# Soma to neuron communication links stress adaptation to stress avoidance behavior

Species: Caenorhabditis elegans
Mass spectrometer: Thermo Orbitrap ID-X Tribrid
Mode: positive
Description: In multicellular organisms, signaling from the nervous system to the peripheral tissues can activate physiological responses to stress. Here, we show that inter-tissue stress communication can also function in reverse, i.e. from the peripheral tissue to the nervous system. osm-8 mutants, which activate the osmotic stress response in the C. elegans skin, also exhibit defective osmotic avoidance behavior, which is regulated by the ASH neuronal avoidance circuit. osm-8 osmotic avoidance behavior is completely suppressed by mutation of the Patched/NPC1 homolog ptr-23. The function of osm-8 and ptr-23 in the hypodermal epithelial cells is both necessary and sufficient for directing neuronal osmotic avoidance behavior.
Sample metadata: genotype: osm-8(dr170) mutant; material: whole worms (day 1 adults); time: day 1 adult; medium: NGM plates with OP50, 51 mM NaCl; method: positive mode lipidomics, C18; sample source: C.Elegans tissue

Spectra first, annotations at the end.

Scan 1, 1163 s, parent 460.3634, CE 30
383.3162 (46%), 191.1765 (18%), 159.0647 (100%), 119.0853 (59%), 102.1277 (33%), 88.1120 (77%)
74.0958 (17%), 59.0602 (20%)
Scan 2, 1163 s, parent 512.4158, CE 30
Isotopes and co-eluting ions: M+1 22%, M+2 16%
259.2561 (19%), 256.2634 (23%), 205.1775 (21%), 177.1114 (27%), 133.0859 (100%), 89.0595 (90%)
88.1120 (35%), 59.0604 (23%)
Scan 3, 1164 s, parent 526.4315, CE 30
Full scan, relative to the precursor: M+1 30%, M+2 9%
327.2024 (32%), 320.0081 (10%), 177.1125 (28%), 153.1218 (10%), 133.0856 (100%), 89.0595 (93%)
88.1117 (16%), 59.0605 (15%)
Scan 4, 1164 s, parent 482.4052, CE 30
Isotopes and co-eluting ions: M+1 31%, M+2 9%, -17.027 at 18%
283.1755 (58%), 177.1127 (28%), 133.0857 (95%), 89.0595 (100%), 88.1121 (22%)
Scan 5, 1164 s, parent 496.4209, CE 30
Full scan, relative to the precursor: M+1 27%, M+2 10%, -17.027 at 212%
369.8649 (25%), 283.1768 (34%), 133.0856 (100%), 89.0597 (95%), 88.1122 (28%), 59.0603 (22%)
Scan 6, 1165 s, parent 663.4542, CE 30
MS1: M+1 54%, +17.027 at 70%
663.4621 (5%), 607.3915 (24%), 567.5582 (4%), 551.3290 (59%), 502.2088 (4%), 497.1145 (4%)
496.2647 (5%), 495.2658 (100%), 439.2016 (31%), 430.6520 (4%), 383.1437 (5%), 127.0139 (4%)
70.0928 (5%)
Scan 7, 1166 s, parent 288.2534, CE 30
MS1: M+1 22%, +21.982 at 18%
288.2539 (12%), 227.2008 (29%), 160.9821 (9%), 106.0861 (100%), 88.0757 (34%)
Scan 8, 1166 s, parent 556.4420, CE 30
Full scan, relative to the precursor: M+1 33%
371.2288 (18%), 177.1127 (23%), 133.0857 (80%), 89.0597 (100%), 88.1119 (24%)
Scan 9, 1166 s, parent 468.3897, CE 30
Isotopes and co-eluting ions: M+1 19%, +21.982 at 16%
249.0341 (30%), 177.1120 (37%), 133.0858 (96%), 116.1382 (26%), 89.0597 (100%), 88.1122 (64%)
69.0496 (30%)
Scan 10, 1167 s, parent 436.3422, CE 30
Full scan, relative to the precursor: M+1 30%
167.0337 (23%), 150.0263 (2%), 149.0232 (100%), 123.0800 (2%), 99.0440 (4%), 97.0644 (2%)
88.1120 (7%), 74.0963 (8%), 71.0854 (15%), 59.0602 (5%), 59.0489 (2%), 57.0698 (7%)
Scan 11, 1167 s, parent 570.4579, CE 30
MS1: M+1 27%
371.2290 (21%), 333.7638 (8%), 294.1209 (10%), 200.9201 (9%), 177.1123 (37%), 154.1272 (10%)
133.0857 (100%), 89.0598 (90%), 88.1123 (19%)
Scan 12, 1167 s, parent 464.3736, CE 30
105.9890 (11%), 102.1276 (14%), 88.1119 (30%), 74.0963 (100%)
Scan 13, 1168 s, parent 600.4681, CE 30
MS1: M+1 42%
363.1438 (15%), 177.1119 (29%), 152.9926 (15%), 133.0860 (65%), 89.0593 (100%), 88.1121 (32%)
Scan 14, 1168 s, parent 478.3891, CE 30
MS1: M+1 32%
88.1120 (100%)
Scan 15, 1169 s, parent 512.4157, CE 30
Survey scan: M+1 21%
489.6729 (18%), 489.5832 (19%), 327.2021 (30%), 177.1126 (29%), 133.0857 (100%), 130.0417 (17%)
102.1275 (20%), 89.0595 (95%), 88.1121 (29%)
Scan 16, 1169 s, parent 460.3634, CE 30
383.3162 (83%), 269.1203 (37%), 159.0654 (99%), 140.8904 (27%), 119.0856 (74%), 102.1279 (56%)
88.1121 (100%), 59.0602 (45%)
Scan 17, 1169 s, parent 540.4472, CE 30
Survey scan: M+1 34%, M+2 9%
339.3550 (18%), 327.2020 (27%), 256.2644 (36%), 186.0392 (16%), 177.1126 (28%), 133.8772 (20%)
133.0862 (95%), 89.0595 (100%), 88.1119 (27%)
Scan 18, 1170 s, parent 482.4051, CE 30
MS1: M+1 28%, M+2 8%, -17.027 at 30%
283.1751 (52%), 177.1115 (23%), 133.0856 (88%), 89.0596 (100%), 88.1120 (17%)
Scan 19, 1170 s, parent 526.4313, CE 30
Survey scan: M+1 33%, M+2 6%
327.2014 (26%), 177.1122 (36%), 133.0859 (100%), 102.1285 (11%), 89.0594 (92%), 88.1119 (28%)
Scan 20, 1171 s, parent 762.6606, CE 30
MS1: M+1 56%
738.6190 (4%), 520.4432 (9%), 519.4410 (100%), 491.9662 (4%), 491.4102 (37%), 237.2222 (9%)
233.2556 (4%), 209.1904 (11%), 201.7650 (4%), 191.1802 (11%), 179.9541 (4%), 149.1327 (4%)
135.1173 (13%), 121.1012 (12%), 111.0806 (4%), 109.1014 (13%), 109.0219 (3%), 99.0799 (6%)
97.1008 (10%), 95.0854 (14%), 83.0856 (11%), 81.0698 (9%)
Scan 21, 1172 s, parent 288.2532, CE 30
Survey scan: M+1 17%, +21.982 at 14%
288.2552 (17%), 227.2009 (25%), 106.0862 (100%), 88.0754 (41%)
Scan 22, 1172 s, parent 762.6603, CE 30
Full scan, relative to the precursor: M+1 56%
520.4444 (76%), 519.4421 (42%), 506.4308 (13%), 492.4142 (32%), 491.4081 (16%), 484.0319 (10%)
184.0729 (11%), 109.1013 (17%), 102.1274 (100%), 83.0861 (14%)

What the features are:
1 (460.3634): The ion is C25H50NO6+.
Annotated peaks: 383.3162 C23H43O4+ loss of C2H7NO2; 159.0647 C7H11O4+; 119.0853 C9H11+
2 (512.4158): The ion is C26H58NO8+. Class: Organooxygen compounds. (p = 0.96).
Annotated peaks: 256.2634 C16H34NO+; 177.1114 C8H17O4+; 133.0859 C6H13O3+; 89.0595 C4H9O2+
3 (526.4315): Likely formula C27H56O8 ([M+NH4]+, ion C27H60NO8+).
Structure candidates for C27H56O8 [M+NH4]+, most likely first: CCCCCCCCCCCCCOCCOCCOCCOCCOCCOCCOCCO, p=0.19; CCCCCCCCCCCC(C)OCCOCCOCCOCCOCCOCCOCCO (in silico), p=0.10; other, p=0.71
4 (482.4052): The ion is C25H56NO7+. Class: Organooxygen compounds. (p = 0.98).
Annotated peaks: 283.1755 C12H27O7+
5 (496.4209): The ion is C26H58NO7+. (p = 0.92)
6 (663.4542): Level 2: Tris(2,4-di-tert-butylphenyl)phosphate | C42H63O4P | [M+H]+ | c1(C(C)(C)C)cc(C(C)(C)C)ccc1OP(=O)(Oc1ccc(C(C)(C)C)cc1C(C)(C)C)Oc1ccc(C(C)(C)C)cc1C(C)(C)C.
Annotated peaks: 607.3915 C38H56O4P+ loss of C4H8; 551.3290 C34H48O4P+; 495.2658 C30H40O4P+; 439.2016 C26H32O4P+
7 (288.2534): [M+H]+ of C16H33NO3: Lauryl diethanolamide, CCCCCCCCCCCC(=O)N(CCO)CCO, or an isomer much like it. (p = 0.99).
Annotated peaks: 288.2539 precursor; 227.2008 C14H27O2+ loss of C2H7NO; 106.0861 C4H12NO2+; 88.0757 C4H10NO+
Structure candidates for C16H33NO3 [M+H]+, most likely first: Lauryl diethanolamide, CCCCCCCCCCCC(=O)N(CCO)CCO, p=0.16; other, p=0.84
8 (556.4420): The ion is C28H62NO9+. Class: Organooxygen compounds.
Annotated peaks: 177.1127 C8H17O4+; 133.0857 C6H13O3+; 89.0597 C4H9O2+
9 (468.3897): The ion is C24H54NO7+. (p = 0.99)
10 (436.3422): Likely formula C26H42O4 ([M+NH4]+, ion C26H46NO4+). (p = 0.97).
Annotated peaks: 167.0337 C8H7O4+; 149.0232 C8H5O3+; 71.0854 C5H11+; 57.0698 C4H9+
11 (570.4579): Likely formula C29H60O9 ([M+NH4]+, ion C29H64NO9+). Class: Organooxygen compounds. (p = 0.93).
Annotated peaks: 177.1123 C8H17O4+; 133.0857 C6H13O3+; 89.0598 C4H9O2+
Structure candidates for C29H60O9 [M+NH4]+, most likely first: CCCCCCCCCCCC(C)OCCOCCOCCOCCOCCOCCOCCOCCO, p=0.26; CCCCCCCCCCCCCOCCOCCOCCOCCOCCOCCOCCOCCO, p=0.14; CCCCCCCCCCC(CC)OCCOCCOCCOCCOCCOCCOCCOCCO (in silico), p=0.04; CCCCCCC(CCCCCC)OCCOCCOCCOCCOCCOCCOCCOCCO (in silico), p=0.03; other, p=0.53
12 (464.3736): The ion is C28H50NO4+.
Annotated peaks: 102.1276 C6H16N+; 88.1119 C5H14N+; 74.0963 C4H12N+
13 (600.4681): The ion is C30H66NO10+. (p = 0.90).
Annotated peaks: 177.1119 C8H17O4+; 133.0860 C6H13O3+; 89.0593 C4H9O2+
14 (478.3891): The ion is C29H52NO4+.
Annotated peaks: 88.1120 C5H14N+
15 (512.4157): The ion is C26H58NO8+. (p = 0.99).
Annotated peaks: 177.1126 C8H17O4+; 133.0857 C6H13O3+; 130.0417 C9H6O+•; 89.0595 C4H9O2+
16 (460.3634): The ion is C25H50NO6+.
Annotated peaks: 159.0654 C7H11O4+; 119.0856 C9H11+
17 (540.4472): The ion is C28H62NO8+. (p = 0.98)
18 (482.4051): Likely formula C25H52O7 ([M+NH4]+, ion C25H56NO7+).
Annotated peaks: 283.1751 C12H27O7+
Structure candidates for C25H52O7 [M+NH4]+, most likely first: CCCCCCCCCCCCCOCCOCCOCCOCCOCCOCCO, p=0.28; CCCCCCCCCCCC(C)OCCOCCOCCOCCOCCOCCO (in silico), p=0.06; other, p=0.66
19 (526.4313): The ion is C27H60NO8+.
Annotated peaks: 327.2014 C14H31O8+
20 (762.6606): Lipid: TG 44:3 (C47H84O6, [M+NH4]+).
Annotated peaks: 519.4410 C33H59O4+; 491.4102 C31H55O4+; 209.1904 C14H25O+; 149.1327 C11H17+; 135.1173 C10H15+; 121.1012 C9H13+; 111.0806 C7H11O+; 109.1014 C8H13+; 99.0799 C6H11O+; 97.1008 C7H13+; 95.0854 C7H11+; 83.0856 C6H11+; 81.0698 C6H9+
21 (288.2532): [M+H]+ of C16H33NO3: Lauryl diethanolamide, CCCCCCCCCCCC(=O)N(CCO)CCO, or an isomer much like it. Class: Fatty Acyls. (p = 0.99).
Annotated peaks: 288.2552 precursor; 227.2009 C14H27O2+ loss of C2H7NO; 106.0862 C4H12NO2+; 88.0754 C4H10NO+
Structure candidates for C16H33NO3 [M+H]+, most likely first: Lauryl diethanolamide, CCCCCCCCCCCC(=O)N(CCO)CCO, p=0.16; other, p=0.84
22 (762.6603): The ion is C47H88NO6+.
Annotated peaks: 506.4308 C32H58O4+•; 491.4081 C31H55O4+; 184.0729 C9H12O4+•; 109.1013 C8H13+; 83.0861 C6H11+
